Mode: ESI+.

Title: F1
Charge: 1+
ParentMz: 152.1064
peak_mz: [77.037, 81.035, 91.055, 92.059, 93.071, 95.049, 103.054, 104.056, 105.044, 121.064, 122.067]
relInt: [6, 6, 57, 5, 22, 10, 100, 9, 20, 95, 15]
ann: ["C6H5+ phenyl", null, "C7H7+ benzyl/tropylium", null, null, "C6H7O+ (C3H7N lost)", "C8H7+ (CH7NO lost)", null, null, "C8H9O+ (CH5N lost)", null]
Annotation: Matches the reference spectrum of N-Methyltyramine. Formula C9H13NO, ion [M+H]+, structure CNCCc1ccc(O)cc1. Regioisomers cannot be ruled out by MS2. Retention time: 24 s.

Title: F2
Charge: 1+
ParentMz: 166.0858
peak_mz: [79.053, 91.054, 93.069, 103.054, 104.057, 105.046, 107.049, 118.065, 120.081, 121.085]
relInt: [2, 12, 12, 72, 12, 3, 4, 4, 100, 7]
ann: ["C6H7+ (C3H5NO2 lost)", "C7H7+ benzyl/tropylium", "C7H9+ (C2H3NO2 lost)", "C8H7+ (CH5NO2 lost)", null, null, "C7H7O+ (C2H5NO lost)", "C8H8N+ (CH4O2 lost)", "C8H10N+ phenylalanine immonium", null]
Annotation: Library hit: Phenylalanine; C9H11NO2; [M+H]+; NC(Cc1ccccc1)C(=O)O. Compound class: Organic acids and derivatives / Carboxylic acids and derivatives. Retention time: 34 s.

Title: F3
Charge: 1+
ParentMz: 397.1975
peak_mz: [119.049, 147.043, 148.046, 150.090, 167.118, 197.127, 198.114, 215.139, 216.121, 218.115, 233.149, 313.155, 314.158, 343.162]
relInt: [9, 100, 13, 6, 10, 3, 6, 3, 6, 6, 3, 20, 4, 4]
ann: ["C8H7O+", "C9H7O2+", null, "C9H12NO+", "C9H15N2O+", null, null, null, "C10H18NO4+", "C13H16NO2+", null, "C18H21N2O3+ (CH8O4 lost)", null, null]
Annotation: Likely formula C19H28N2O7 ([M+H]+, ion C19H29N2O7+). Class: Cinnamic acids and derivatives. (p = 0.97). Retention time: 46 s.
Structure candidates for C19H28N2O7 [M+H]+, most likely first: O=C(C=Cc1ccc(O)cc1)NCCCCNCC(=O)C(O)C(O)C(O)CO (in silico) (0.22); none of these (0.78)

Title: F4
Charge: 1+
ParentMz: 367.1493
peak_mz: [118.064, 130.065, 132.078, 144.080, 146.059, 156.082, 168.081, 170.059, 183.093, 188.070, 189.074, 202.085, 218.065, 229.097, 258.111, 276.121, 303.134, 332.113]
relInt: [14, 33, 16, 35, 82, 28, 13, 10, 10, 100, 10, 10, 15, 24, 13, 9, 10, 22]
ann: ["C8H8N+", "C9H8N+", null, "C10H10N+", "C9H8NO+", null, "C12H10N+", "C11H8NO+", null, "C11H10NO2+", null, "C12H12NO2+", "C8H12NO6+", "C13H13N2O2+", "C15H16NO3+", "C15H18NO4+ (C2H5NO3 lost)", "C16H19N2O4+ (CH2O2 + H2O lost)", "C17H18NO6+ (H2O + NH3 lost)"]
Annotation: Formula C17H22N2O7, ion [M+H]+. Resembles 1-beta-D-Glucopyranosyl-L-tryptophan (NC(Cc1cn(C2OC(CO)C(O)C(O)C2O)c2ccccc12)C(=O)O) but not peak for peak; possibly an isomer. Compound class: Nucleosides, nucleotides, and analogues / Nucleoside and nucleotide analogues. Retention time: 52 s.

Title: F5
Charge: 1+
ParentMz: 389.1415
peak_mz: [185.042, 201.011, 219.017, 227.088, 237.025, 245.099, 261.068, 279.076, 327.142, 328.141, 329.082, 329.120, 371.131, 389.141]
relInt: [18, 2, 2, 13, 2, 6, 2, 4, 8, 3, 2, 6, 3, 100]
ann: [null, null, null, "C9H16NaO5+", null, "C9H18NaO6+", null, null, "C14H24NaO7+ (CH2O3 lost)", null, "C12H18NaO9+ (C3H8O lost)", "C13H22NaO8+ (C2H4O2 lost)", "C15H24NaO9+ (H2O lost)", "precursor"]
Annotation: Likely formula C15H26O10 ([M+Na]+, ion C15H26NaO10+). (p = 0.95). Retention time: 70 s.
Structure candidates for C15H26O10 [M+Na]+, most likely first: CC(C)OC1OC(COC(=O)CC(C)(O)CC(=O)O)C(O)C(O)C1O (0.13); CC(C)OC1OC(CO)C(OC(=O)CC(C)(O)CC(=O)O)C(O)C1O (0.13); none of these (0.74)

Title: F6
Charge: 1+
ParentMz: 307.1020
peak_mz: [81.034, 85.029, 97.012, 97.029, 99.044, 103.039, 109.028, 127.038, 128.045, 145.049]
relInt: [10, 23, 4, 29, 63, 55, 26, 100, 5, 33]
ann: ["C5H5O+", "C4H5O2+", "CH5O5+", "C5H5O2+", "C5H7O2+", "C4H7O3+", "C6H5O2+", "C6H7O3+", null, "C6H9O4+"]
Annotation: Ion formula C12H19O9+; adduct and structure open. (p = 1.00). Retention time: 70 s.
Structure candidates, most likely first: CC(O)(CC(=O)O)CC(=O)OCC1OC(O)C(O)C(O)C1O as [M+H-H2O]+ (0.30); OCC1=CC(O)C(O)C(OC2C(CO)OC(O)C(O)C2O)O1 as [M+H-H2O]+ (0.04); CC(=O)OCC1OC(OC2COC(=O)C2)C(O)C(O)C1O as [M+H]+ (in silico) (0.04); none of these (0.62)

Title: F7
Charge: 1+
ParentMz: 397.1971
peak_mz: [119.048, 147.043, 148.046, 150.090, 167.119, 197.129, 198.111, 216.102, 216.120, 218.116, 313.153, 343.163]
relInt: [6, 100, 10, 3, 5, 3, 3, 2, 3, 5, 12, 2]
ann: ["C8H7O+", "C9H7O2+", null, null, "C9H15N2O+", null, null, null, null, "C13H16NO2+", "C18H21N2O3+ (CH8O4 lost)", null]
Annotation: Likely formula C19H28N2O7 ([M+H]+, ion C19H29N2O7+). Class: Cinnamic acids and derivatives. (p = 0.97). Retention time: 72 s.
Structure candidates for C19H28N2O7 [M+H]+, most likely first: O=C(C=Cc1ccc(O)cc1)NCCCCNCC(=O)C(O)C(O)C(O)CO (in silico) (0.22); none of these (0.78)

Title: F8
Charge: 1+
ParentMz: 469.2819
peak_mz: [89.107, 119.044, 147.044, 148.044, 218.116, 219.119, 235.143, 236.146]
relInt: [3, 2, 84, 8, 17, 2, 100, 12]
ann: [null, null, "C9H7O2+", null, "C13H16NO2+", null, "C13H19N2O2+", null]
Annotation: Ion formula C26H37N4O4+; adduct and structure open. (p = 0.97). Retention time: 74 s.

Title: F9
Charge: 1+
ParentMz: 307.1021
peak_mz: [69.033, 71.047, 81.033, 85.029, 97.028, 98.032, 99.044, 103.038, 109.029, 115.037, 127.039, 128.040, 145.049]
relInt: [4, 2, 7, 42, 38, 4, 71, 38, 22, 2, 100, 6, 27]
ann: ["C4H5O+", null, "C5H5O+", "C4H5O2+", "C5H5O2+", null, "C5H7O2+", "C4H7O3+", "C6H5O2+", null, "C6H7O3+", null, "C6H9O4+"]
Annotation: Ion formula C12H19O9+; adduct and structure open. (p = 1.00). Retention time: 119 s.
Structure candidates, most likely first: CC(O)(CC(=O)O)CC(=O)OCC1OC(O)C(O)C(O)C1O as [M+H-H2O]+ (0.30); OCC1=CC(O)C(O)C(OC2C(CO)OC(O)C(O)C2O)O1 as [M+H-H2O]+ (0.04); CC(=O)OCC1OC(OC2COC(=O)C2)C(O)C(O)C1O as [M+H]+ (in silico) (0.04); none of these (0.62)

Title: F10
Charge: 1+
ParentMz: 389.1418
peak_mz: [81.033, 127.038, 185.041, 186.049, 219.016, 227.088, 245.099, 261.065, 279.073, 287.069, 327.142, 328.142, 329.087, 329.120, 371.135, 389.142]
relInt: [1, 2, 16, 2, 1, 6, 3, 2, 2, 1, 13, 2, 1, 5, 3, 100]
ann: ["C5H5O+", "C6H7O3+", "C6H10NaO5+", null, null, "C9H16NaO5+", "C9H18NaO6+", null, null, null, "C14H24NaO7+ (CH2O3 lost)", null, null, "C13H22NaO8+ (C2H4O2 lost)", null, "precursor"]
Annotation: Likely formula C15H26O10 ([M+Na]+, ion C15H26NaO10+). (p = 0.95). Retention time: 119 s.
Structure candidates for C15H26O10 [M+Na]+, most likely first: CC(C)OC1OC(COC(=O)CC(C)(O)CC(=O)O)C(O)C(O)C1O (0.12); CC(C)OC1OC(CO)C(OC(=O)CC(C)(O)CC(=O)O)C(O)C1O (0.12); none of these (0.76)

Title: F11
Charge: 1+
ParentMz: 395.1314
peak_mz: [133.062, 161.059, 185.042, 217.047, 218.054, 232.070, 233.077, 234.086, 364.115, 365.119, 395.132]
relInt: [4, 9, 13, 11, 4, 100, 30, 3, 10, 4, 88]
ann: [null, null, null, "C10H10NaO4+", null, null, "C11H14NaO4+", null, null, null, "precursor"]
Annotation: Putatively Syringin (C17H24O9, [M+Na]+): COc1cc(C=CCO)cc(OC)c1OC1OC(CO)C(O)C(O)C1O Regioisomers cannot be ruled out by MS2. (Organic oxygen compounds / Organooxygen compounds). Retention time: 156 s.

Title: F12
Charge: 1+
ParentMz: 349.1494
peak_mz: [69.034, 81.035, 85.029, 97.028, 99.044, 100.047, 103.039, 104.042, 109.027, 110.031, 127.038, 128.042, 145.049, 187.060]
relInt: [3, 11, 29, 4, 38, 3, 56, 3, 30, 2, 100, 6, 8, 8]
ann: [null, null, "C4H5O2+", "C5H5O2+", "C5H7O2+", null, "C4H7O3+", null, "C6H5O2+", null, "C6H7O3+", null, "C6H9O4+", "C8H11O5+"]
Annotation: Ion formula C15H25O9+; adduct and structure open. (p = 1.00). Retention time: 158 s.
Structure candidates for C15H26O10 [M+H-H2O]+, most likely first: CC(C)OC1OC(COC(=O)CC(C)(O)CC(=O)O)C(O)C(O)C1O (0.30); CC(C)OC1OC(CO)C(OC(=O)CC(C)(O)CC(=O)O)C(O)C1O (0.07); none of these (0.63)

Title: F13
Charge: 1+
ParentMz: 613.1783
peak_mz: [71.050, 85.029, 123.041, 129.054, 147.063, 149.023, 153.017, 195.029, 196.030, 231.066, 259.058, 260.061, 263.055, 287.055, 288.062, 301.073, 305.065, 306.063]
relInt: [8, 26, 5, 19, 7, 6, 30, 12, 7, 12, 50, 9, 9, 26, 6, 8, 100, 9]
ann: ["C4H7O+", "C4H5O2+", null, "C6H9O3+", "C6H11O4+", "C8H5O3+", "C7H5O4+", null, null, "C13H11O4+", "C14H11O5+", null, null, "C15H11O6+", null, null, "C15H13O7+", null]
Annotation: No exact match. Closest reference: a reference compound, CC1OC(OCC2OC(Oc3cc(O)cc4c3C(=O)C(O)(Cc3ccc(O)cc3)O4)C(O)C(O)C2O)C(O)C(O)C1O ([M+H]+ 597.1814), shifted by +15.9949 (+O). Formula C27H32O16, [M+H]+. The link is tentative. Retention time: 164 s.

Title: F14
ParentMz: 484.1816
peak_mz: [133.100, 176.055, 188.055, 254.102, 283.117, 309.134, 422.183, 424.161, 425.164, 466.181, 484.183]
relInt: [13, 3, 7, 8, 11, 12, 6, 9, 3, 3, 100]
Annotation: Not annotated. Retention time: 181 s.

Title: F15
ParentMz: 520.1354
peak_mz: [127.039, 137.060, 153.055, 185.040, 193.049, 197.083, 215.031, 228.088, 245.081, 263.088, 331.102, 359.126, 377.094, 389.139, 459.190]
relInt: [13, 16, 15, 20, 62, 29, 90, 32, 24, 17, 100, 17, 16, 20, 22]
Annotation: Not annotated. Retention time: 184 s.

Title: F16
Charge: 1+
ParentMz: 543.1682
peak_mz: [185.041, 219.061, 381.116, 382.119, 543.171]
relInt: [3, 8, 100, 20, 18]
ann: [null, "C10H12NaO4+", null, null, "precursor"]
Annotation: Likely formula C22H32O14 ([M+Na]+, ion C22H32NaO14+). (p = 0.98). Retention time: 184 s.

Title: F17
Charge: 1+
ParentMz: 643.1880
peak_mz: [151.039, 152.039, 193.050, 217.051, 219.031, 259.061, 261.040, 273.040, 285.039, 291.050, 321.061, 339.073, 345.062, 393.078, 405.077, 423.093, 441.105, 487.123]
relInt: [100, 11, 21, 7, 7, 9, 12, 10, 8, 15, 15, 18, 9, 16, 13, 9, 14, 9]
ann: ["C8H7O3+", null, "C10H9O4+", null, null, null, "C13H9O6+", "C14H9O6+", "C15H9O6+", "C14H11O7+", "C15H13O8+", "C8H19O14+", "C17H13O8+", "C18H17O10+", "C19H17O10+", null, null, null]
Annotation: Likely formula C28H34O17 ([M+H]+, ion C28H35O17+). (p = 0.97). Retention time: 185 s.

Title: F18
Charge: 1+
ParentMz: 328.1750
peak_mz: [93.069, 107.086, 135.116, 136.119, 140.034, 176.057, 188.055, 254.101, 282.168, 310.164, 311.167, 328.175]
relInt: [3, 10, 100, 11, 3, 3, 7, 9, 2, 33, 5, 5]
ann: [null, "C8H11+", "C10H15+", null, null, null, "C7H10NO5+", "C12H16NO5+ (C4H10O lost)", null, "C16H24NO5+ (H2O lost)", null, "precursor"]
Annotation: Likely formula C16H25NO6 ([M+H]+, ion C16H26NO6+). (p = 0.87). Retention time: 186 s.

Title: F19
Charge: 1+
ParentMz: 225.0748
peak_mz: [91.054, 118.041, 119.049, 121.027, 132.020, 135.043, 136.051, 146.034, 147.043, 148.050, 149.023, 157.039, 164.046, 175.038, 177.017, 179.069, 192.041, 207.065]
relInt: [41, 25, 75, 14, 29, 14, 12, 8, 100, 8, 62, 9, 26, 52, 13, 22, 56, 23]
ann: ["C7H7+", null, "C8H7O+", "C7H5O2+", null, "C8H7O2+ (C3H6O3 lost)", null, null, "C9H7O2+ (C2H6O3 lost)", null, "C8H5O3+ (C3H8O2 lost)", null, null, "C10H7O3+ (CH6O2 lost)", "C9H5O4+ (C2H8O lost)", "C10H11O3+ (CH2O2 lost)", null, "C11H11O4+ (H2O lost)"]
Annotation: Level 3: C11H12O5 | [M+H]+ | Sinapic acid or isomer | COc1cc(C=CC(=O)O)cc(OC)c1O. Compound class: Cinnamic acids and derivatives. Retention time: 187 s.

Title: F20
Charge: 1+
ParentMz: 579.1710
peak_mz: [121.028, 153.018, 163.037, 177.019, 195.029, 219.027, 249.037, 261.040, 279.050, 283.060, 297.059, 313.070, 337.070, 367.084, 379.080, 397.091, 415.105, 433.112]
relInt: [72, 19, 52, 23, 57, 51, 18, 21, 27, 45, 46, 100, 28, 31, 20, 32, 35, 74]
ann: ["C7H5O2+", "C7H5O4+", "C9H7O3+", "C9H5O4+", "C9H7O5+", "C11H7O5+", "C12H9O6+", "C13H9O6+", "C13H11O7+", "C16H11O5+", "C13H13O8+", "C17H13O6+", "C19H13O6+", "C13H19O12+", null, "C21H17O8+", "C14H23O14+", "C21H21O10+"]
Annotation: Vitexin-2''-O-rhamnoside, CC1OC(OC2C(c3c(O)cc(O)c4c(=O)cc(-c5ccc(O)cc5)oc34)OC(CO)C(O)C2O)C(O)C(O)C1O or a close isomer (C27H30O14, [M+H]+). (p = 0.93). Retention time: 193 s.
Structure candidates for C27H30O14 [M+H]+, most likely first: Vitexin-2''-O-rhamnoside, CC1OC(OC2C(c3c(O)cc(O)c4c(=O)cc(-c5ccc(O)cc5)oc34)OC(CO)C(O)C2O)C(O)C(O)C1O (0.48); isovitexin 2''-O-rhamnoside, CC1OC(OC2C(c3c(O)cc4oc(-c5ccc(O)cc5)cc(=O)c4c3O)OC(CO)C(O)C2O)C(O)C(O)C1O (0.03); none of these (0.49)

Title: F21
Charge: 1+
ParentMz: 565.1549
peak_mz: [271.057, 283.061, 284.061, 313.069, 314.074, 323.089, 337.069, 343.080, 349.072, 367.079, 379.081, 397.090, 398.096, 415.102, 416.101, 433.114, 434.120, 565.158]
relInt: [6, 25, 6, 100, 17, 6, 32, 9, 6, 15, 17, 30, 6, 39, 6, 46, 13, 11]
ann: ["C15H11O5+", "C16H11O5+", null, "C17H13O6+", null, "C19H15O5+", "C19H13O6+", "C18H15O7+", null, "C20H15O7+", null, "C21H17O8+", null, "C21H19O9+", null, "C21H21O10+", null, "precursor"]
Annotation: Likely formula C26H28O14 ([M+H]+, ion C26H29O14+). (p = 0.96). Retention time: 194 s.
Structure candidates for C26H28O14 [M+H]+, most likely first: O=c1cc(-c2ccc(O)cc2)oc2c(C3OC(CO)C(O)C(O)C3OC3OCC(O)C(O)C3O)c(O)cc(O)c12 (0.17); Isovitexin 2''-O-arabinoside, O=c1cc(-c2ccc(O)cc2)oc2cc(O)c(C3OC(CO)C(O)C(O)C3OC3OCC(O)C(O)C3O)c(O)c12 (0.13); none of these (0.70)

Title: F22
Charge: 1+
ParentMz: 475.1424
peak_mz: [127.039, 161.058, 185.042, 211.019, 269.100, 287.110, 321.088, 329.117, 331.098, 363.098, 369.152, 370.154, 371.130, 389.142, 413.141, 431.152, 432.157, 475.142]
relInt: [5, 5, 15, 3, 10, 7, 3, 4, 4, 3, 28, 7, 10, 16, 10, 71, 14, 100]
ann: ["C6H7O3+", "C10H9O2+", "C6H10NaO5+", "C7H8NaO6+", null, null, null, "C13H22NaO8+", "C12H20NaO9+", null, "C16H26NaO8+", null, null, null, "C17H26NaO10+ (CH2O3 lost)", "C17H28NaO11+ (CO2 lost)", null, "precursor"]
Annotation: Likely formula C18H28O13 ([M+Na]+, ion C18H28NaO13+). (p = 0.97). Retention time: 196 s.

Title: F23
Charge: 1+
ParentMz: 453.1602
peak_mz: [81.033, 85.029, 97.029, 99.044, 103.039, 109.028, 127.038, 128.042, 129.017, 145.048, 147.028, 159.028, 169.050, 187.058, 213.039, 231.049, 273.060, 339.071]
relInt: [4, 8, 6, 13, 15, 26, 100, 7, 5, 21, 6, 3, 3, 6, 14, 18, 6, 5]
ann: ["C5H5O+", "C4H5O2+", "C5H5O2+", "C5H7O2+", "C4H7O3+", "C6H5O2+", "C6H7O3+", null, "C5H5O4+", "C6H9O4+", "C5H7O5+", null, null, "C8H11O5+", "C9H9O6+", "C9H11O7+", "C11H13O8+", "C15H15O9+"]
Annotation: Likely formula C18H28O13 ([M+H]+, ion C18H29O13+). Class: Saccharolipids. (p = 0.95). Retention time: 196 s.

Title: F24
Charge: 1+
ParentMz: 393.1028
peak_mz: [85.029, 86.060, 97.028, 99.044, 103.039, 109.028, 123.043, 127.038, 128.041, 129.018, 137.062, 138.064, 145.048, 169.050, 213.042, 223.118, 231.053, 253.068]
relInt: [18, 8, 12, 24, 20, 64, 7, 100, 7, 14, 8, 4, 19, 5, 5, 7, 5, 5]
ann: ["C4H5O2+", null, "C5H5O2+", "C5H7O2+", "C4H7O3+", "C6H5O2+", "C7H7O2+", "C6H7O3+", null, "C5H5O4+", null, null, "C6H9O4+", "C8H9O4+", null, null, null, "C12H13O6+"]
Annotation: Ion formula C15H21O12+; adduct and structure open. (p = 0.98). Retention time: 197 s.

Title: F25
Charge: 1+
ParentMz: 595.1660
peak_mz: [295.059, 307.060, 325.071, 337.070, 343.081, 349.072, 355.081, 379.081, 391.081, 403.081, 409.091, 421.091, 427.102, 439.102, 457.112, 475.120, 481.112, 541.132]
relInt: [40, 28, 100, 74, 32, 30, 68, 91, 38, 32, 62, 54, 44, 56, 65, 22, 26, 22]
ann: ["C17H11O5+", "C18H11O5+", "C18H13O6+", "C19H13O6+", null, "C13H17O11+", "C19H15O7+", null, null, null, null, null, "C22H19O9+", null, "C23H21O10+", "C23H23O11+", "C25H21O10+", "C27H25O12+ (3 H2O lost)"]
Annotation: Level 2: Vicenin 2 | C27H30O15 | [M+H]+ | c1(=O)cc(-c2ccc(O)cc2)oc2c(C3OC(CO)C(O)C(O)C3O)c(O)c(C3OC(CO)C(O)C(O)C3O)c(O)c12 The spectrum does not separate it from 5,7-dihydroxy-3-(4-hydroxyphenyl)-6,8-bis[3,4,5-trihydroxy-6-(hydroxymethyl)oxan-2-yl]chromen-4-one (O=c1c(-c2ccc(O)cc2)coc2c(C3OC(CO)C(O)C(O)C3O)c(O)c(C3OC(CO)C(O)C(O)C3O)c(O)c12). Retention time: 202 s.

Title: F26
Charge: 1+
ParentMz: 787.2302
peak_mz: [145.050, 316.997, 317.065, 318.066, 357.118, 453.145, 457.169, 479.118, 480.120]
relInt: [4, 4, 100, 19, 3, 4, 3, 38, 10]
ann: ["C6H9O4+", null, "C16H13O7+", null, null, null, null, "C22H23O12+", null]
Annotation: Ion formula C34H43O21+; adduct and structure open. Class: Flavonoids. (p = 1.00). Retention time: 205 s.
Structure candidates, most likely first: COc1cc(-c2oc3cc(OC4OC(COC5OC(C)C(O)C(O)C5O)C(O)C(O)C4O)cc(O)c3c(=O)c2OC2OC(CO)C(O)C(O)C2O)ccc1O as [M+H]+ (0.12); COc1cc(-c2oc3cc(OC4OC(CO)C(O)C(O)C4O)cc(O)c3c(=O)c2OC2OC(COC3OC(C)C(O)C(O)C3O)C(O)C(O)C2O)ccc1O as [M+H]+ (0.08); COc1ccc(-c2oc3cc(OC4OC(CO)C(O)C(O)C4O)cc(O)c3c(=O)c2OC2OC(COC3OC(C)C(O)C(O)C3O)C(O)C(O)C2O)cc1O as [M+H]+ (0.07); COc1cc(-c2[o+]c3cc(O)cc(OC4OC(CO)C(O)C(O)C4O)c3cc2OC2OC(COC3OC(C)C(O)C(O)C3O)C(O)C(O)C2O)cc(O)c1O as [M]+ (0.07); none of these (0.66)

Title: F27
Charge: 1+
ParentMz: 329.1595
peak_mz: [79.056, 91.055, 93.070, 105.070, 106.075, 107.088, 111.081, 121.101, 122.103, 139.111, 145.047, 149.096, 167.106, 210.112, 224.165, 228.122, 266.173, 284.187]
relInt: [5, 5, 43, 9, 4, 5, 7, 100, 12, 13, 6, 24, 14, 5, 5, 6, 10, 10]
ann: [null, "C7H7+", "C7H9+", "C8H9+", null, null, "C7H11O+", "C9H13+", null, "C9H15O+", null, "C10H13O+", "C10H15O2+", null, null, null, null, null]
Annotation: Ion formula C16H25O7+; adduct and structure open. (p = 1.00). Retention time: 209 s.

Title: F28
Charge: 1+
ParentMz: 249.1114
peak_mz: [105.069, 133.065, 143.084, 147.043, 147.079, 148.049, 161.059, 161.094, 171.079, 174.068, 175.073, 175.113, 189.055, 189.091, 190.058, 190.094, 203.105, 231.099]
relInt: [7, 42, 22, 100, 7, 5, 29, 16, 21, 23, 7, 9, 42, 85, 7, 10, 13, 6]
ann: ["C8H9+", "C9H9O+", "C11H11+", "C9H7O2+", "C10H11O+", null, "C10H9O2+ (C4H8O2 lost)", "C11H13O+ (C3H4O3 lost)", "C12H11O+ (C2H6O3 lost)", null, null, null, "C11H9O3+ (C3H8O lost)", "C12H13O2+ (C2H4O2 lost)", null, null, "C13H15O2+ (CH2O2 lost)", "C14H15O3+ (H2O lost)"]
Annotation: Ion formula C14H17O4+; adduct and structure open. (p = 1.00). Retention time: 210 s.
Structure candidates, most likely first: 3-(7-hydroxy-2,2-dimethylchromen-6-yl)propanoic acid, CC1(C)C=Cc2cc(CCC(=O)O)c(O)cc2O1 as [M+H]+ (0.11); CC(C)(O)C1Cc2c(ccc(CCC(=O)O)c2O)O1 as [M+H-H2O]+ (0.03); none of these (0.86)

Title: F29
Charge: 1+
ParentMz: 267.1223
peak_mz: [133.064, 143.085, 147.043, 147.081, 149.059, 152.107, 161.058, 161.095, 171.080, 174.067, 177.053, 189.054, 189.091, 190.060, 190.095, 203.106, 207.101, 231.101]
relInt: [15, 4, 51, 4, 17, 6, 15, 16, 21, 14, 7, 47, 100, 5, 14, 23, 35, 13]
ann: ["C9H9O+", "C11H11+", "C9H7O2+", "C10H11O+", "C9H9O2+", null, "C10H9O2+", "C11H13O+", "C12H11O+ (C2H8O4 lost)", null, "C10H9O3+ (C4H10O2 lost)", "C11H9O3+ (C3H10O2 lost)", "C12H13O2+ (C2H6O3 lost)", null, null, "C13H15O2+ (CH2O2 + H2O lost)", "C12H15O3+ (C2H4O2 lost)", "C14H15O3+ (2 H2O lost)"]
Annotation: Ion formula C14H19O5+; adduct and structure open. Class: Coumarans. (p = 1.00). Retention time: 211 s.

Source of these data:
Source given for the study: food metagenome
Instrument: maXis
Preparation in this study: Standard ethanol extraction of food; C18 reversed-phase UHPLC, Bruker maXis Impact QTOF, positive polarity LC-MS/MS.
Sample metadata: material: Lemon_peel; extract: ethanol; method: C18 UHPLC, positive mode, maXis Impact
Study: GFOP - Food - plate26 fruit/veg mixed
Repository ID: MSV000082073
